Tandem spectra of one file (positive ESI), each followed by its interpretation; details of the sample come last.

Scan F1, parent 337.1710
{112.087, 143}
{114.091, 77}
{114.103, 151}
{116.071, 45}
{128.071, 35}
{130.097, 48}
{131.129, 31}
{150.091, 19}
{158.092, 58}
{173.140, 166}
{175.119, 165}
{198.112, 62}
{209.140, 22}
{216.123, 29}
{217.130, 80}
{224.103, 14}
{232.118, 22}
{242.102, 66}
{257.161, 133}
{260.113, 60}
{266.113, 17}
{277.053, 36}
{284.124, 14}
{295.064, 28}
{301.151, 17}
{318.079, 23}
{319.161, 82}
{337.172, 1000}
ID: Assigned ions: 175.119 C6H15N4O2+, 173.140 C7H17N4O+, 114.103 C5H12N3+. Ion C12H25N4O7+, likely [M+H]+ of C12H24N4O7; structure open. Confidence 0.96. Elutes at 0.8 min.
Ranked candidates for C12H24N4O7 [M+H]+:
N2-Fructopyranosylarginine, N=C(N)NCCCC(NCC1(O)OCC(O)C(O)C1O)C(=O)O (17%)
NC(N)=NCCCC(NC(C=O)C(O)C(O)C(O)CO)C(=O)O (in silico) (8%)
NC(N)=NCCCC(NC1C(O)OC(CO)C(O)C1O)C(=O)O (7%)
NC(N)=NCCCC(NCC(=O)C(O)C(O)C(O)CO)C(=O)O (6%)
none of these (62%)

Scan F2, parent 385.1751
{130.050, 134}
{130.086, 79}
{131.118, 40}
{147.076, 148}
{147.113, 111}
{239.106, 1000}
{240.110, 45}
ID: Peaks explained: 147.113 C6H15N2O2+, 147.076 C5H11N2O3+, 130.050 C5H8NO3+. Best formula C21H24N2O5 as [M+H]+; not identified further. Elutes at 1.1 min.

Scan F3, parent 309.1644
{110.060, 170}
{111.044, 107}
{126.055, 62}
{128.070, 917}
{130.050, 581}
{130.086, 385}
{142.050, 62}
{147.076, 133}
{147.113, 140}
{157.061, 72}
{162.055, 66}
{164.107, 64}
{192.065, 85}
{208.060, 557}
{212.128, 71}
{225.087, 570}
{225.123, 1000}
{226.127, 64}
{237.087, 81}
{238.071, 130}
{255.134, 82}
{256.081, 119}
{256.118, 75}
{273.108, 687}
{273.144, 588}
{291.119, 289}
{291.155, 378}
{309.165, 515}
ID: Ion C12H25N2O7+, likely [M+H]+ of C12H24N2O7; structure open. Confidence 0.99. Elutes at 0.6 min.
Ranked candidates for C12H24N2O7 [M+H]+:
fructosyl-lysine, NC(CCCCNCC(=O)C(O)C(O)C(O)CO)C(=O)O (28%)
e-Fructoselysine, NC(CCCCNCC1(O)OC(CO)C(O)C1O)C(=O)O (4%)
none of these (68%)

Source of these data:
Species: Mus musculus
Mass spectrometer: Q Exactive
Method: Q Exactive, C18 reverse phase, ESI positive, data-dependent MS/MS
Material: primary neuronal culture
Extract: methanol-water (1:1), C18 fractions
Study: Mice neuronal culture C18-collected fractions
